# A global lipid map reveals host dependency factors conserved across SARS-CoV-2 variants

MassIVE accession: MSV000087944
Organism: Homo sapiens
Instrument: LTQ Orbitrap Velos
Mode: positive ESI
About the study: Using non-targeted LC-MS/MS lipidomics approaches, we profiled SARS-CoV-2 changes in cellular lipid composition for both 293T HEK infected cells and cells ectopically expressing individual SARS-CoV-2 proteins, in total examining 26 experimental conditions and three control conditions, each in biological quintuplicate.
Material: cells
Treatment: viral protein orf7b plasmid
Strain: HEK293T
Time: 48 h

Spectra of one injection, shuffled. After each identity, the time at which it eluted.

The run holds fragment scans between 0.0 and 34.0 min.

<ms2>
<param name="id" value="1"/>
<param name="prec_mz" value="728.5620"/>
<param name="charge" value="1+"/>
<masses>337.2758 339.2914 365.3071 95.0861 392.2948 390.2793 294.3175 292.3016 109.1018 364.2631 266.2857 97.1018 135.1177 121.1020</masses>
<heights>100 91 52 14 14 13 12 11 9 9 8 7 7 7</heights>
<assignment>"C21H37O3+" "C21H39O3+" "C23H41O3+" "C7H11+" "C20H43NO4P+" "C20H41NO4P+" "C20H40N+" "C20H38N+" "C8H13+" "C18H39NO4P+" "C18H36N+" "C7H13+" "C10H15+" "C9H13+"</assignment>
</ms2>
Likely formula C41H78NO7P ([M+H]+, ion C41H79NO7P+). Class: Glycerophospholipids. Estimated probability 1.00. tR 22.22 min.

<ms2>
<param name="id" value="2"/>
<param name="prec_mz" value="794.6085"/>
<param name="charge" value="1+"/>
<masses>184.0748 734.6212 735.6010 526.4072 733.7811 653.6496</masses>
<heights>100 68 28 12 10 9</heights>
<assignment>"C5H15NO4P+" "" "" "" "" ""</assignment>
</ms2>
[M+H]+ of PC O-38:5, C46H84NO7P (rule-based lipid annotation). Sum composition; the individual chains are not resolved. tR 21.67 min.

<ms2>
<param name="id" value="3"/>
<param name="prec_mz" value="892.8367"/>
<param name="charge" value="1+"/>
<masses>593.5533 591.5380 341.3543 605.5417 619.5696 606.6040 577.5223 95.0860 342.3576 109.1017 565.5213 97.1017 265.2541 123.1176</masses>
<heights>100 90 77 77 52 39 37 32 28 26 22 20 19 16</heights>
<assignment>"C38H73O4+" "C38H71O4+" "" "C38H71NO4+•" "C40H75O4+" "" "C37H69O4+" "C7H11+" "" "C8H13+" "C36H69O4+" "C7H13+" "C18H33O+" "C9H15+"</assignment>
</ms2>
Ion formula C56H110NO6+; adduct and structure open. Class: Glycerolipids. Estimated probability 1.00. tR 28.82 min.

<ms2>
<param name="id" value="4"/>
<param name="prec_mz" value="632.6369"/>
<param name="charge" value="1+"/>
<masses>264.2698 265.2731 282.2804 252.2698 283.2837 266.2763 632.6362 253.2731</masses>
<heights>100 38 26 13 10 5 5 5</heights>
<assignment>"C18H34N+" "" "C18H36NO+" "C17H34N+" "" "" "C42H82NO2+ precursor" ""</assignment>
</ms2>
Ion formula C42H82NO2+; adduct and structure open. Estimated probability 1.00. tR 24.61 min.

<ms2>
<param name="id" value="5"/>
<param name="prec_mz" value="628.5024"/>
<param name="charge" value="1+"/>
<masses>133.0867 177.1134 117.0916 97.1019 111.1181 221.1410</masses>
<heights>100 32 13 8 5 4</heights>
<assignment>"C6H13O3+" "C8H17O4+" "C6H13O2+" "C7H13+" "C8H15+" ""</assignment>
</ms2>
Likely formula C32H66O10 ([M+NH4]+, ion C32H70NO10+). Class: Organooxygen compounds. Estimated probability 0.96. tR 8.64 min.
Ranked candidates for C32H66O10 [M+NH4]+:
  CCCCCCCCCCCCCCOCCOCCOCCOCCOCCOCCOCCOCCOCCO (50%)
  other (50%)

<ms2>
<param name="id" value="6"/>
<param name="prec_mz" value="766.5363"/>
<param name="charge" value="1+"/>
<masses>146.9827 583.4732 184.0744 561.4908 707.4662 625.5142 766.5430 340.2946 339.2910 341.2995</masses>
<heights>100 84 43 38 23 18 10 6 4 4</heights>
<assignment>"C2H5NaO4P+" "" "" "C36H65O4+" "C38H69NaO8P+ loss of C3H9N" "" "C41H78NNaO8P+ precursor" "" "C21H39O3+" ""</assignment>
</ms2>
Ion formula C41H78NNaO8P+; adduct and structure open. Class: Glycerophospholipids. Estimated probability 0.99. tR 18.20 min.

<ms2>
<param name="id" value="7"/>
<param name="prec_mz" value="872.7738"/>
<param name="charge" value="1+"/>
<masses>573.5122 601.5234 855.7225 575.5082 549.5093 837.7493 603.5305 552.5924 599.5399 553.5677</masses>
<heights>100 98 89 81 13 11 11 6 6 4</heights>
<assignment>"C34H69O6+" "C39H69O4+" "" "C37H67O4+" "" "" "" "" "" ""</assignment>
</ms2>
Likely formula C55H98O6 ([M+NH4]+, ion C55H102NO6+). Class: Glycerolipids. Estimated probability 0.94. tR 27.37 min.

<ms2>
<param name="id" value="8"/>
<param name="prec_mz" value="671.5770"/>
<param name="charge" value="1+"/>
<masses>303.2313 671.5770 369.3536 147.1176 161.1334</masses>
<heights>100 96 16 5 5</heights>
<assignment>"C18H32NaO2+" "C45H76NaO2+ precursor" "C27H45+" "" "C12H17+"</assignment>
</ms2>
Level 3: C45H76O2 | [M+Na]+ | CE 18:2 or isomer. (cholesteryl ester). tR 28.60 min.

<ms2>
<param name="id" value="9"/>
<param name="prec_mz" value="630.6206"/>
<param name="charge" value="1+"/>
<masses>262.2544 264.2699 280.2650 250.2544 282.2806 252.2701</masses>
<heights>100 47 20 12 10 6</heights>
<assignment>"C18H32N+" "C18H34N+" "C18H34NO+" "C17H32N+" "C18H36NO+" "C17H34N+"</assignment>
</ms2>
Cer 42:2;O2, C42H81NO3, [M+H-H2O]+; ceramide by its class-specific fragments. tR 24.73 min.

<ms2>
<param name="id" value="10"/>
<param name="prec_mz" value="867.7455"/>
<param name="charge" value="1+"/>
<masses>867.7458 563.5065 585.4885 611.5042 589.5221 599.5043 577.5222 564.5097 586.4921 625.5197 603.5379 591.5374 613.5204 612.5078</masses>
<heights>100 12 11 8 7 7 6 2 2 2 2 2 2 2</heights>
<assignment>"C54H100NaO6+ precursor" "C36H67O4+" "C36H66NaO4+" "C38H68NaO4+" "C38H69O4+" "C37H68NaO4+" "C37H69O4+" "" "" "C39H70NaO4+" "C39H71O4+" "C38H71O4+" "" ""</assignment>
</ms2>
Likely formula C54H100O6 ([M+Na]+, ion C54H100NaO6+). Class: Glycerolipids. Estimated probability 0.97. tR 28.01 min.

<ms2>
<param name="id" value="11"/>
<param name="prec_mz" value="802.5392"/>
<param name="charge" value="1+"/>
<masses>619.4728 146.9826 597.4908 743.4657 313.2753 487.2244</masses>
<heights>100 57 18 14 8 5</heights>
<assignment>"" "C2H5NaO4P+" "C39H65O4+" "C41H69NaO8P+ loss of C3H9N" "C19H37O3+" "C25H37NaO6P+"</assignment>
</ms2>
Likely formula C44H78NO8P ([M+Na]+, ion C44H78NNaO8P+). Estimated probability 0.99. tR 17.57 min.

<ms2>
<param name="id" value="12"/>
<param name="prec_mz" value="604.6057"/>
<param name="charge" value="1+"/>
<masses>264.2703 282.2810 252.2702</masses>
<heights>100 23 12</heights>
<assignment>"C18H34N+" "C18H36NO+" "C17H34N+"</assignment>
</ms2>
Ion formula C40H78NO2+; adduct and structure open. Class: Sphingolipids. Estimated probability 1.00. tR 23.71 min.

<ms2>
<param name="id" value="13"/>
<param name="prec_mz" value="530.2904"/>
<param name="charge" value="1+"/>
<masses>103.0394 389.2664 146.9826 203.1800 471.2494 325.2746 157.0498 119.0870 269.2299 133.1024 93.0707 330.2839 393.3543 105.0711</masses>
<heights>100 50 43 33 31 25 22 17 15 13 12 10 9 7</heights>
<assignment>"C4H7O3+" "" "" "C15H23+" "" "C20H37O3+" "C7H9O4+" "C9H11+" "" "C10H13+" "C7H9+" "" "" "C8H9+"</assignment>
</ms2>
Ion formula C26H45NO8P+; adduct and structure open. Class: Glycerophospholipids. Estimated probability 0.98. tR 7.06 min.

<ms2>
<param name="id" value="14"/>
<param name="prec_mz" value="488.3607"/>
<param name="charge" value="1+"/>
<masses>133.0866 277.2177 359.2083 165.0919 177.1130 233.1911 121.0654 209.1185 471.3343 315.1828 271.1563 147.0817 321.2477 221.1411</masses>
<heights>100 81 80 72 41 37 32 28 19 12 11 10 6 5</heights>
<assignment>"" "" "C18H31O7+" "C10H13O2+" "" "C16H25O+" "C8H9O+" "C12H17O3+" "C26H47O7+ loss of NH3" "C16H27O6+" "C14H23O5+" "C10H11O+" "" ""</assignment>
</ms2>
Ion formula C26H50NO7+; adduct and structure open. Estimated probability 1.00. tR 6.15 min.

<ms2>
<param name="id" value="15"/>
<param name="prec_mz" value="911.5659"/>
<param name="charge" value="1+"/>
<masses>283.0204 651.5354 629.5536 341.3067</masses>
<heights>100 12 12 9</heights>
<assignment>"C6H13NaO9P+" "" "C41H73O4+" "C21H41O3+"</assignment>
</ms2>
Lipid PI 38:3 (C47H85O13P, [M+Na]+); chains and positions are not fixed. Estimated probability 0.96. tR 18.66 min.

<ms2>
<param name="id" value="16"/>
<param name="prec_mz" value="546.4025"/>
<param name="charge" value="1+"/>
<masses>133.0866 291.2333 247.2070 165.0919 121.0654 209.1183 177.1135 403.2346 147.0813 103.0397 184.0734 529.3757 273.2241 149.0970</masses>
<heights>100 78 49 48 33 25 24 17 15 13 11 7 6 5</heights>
<assignment>"" "C19H31O2+" "C17H27O+" "C10H13O2+" "C8H9O+" "C12H17O3+" "" "C20H35O8+" "C10H11O+" "C4H7O3+" "C9H12O4+•" "C29H53O8+ loss of NH3" "" "C10H13O+"</assignment>
</ms2>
Ion formula C29H56NO8+; adduct and structure open. Estimated probability 1.00. tR 6.65 min.

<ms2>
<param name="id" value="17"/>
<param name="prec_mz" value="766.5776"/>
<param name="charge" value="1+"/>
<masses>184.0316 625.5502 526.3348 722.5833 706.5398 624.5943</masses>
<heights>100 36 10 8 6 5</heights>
<assignment>"" "" "" "" "" "C39H78NO4+"</assignment>
</ms2>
Ion formula C44H81NO7P+; adduct and structure open. Estimated probability 0.95. tR 19.81 min.
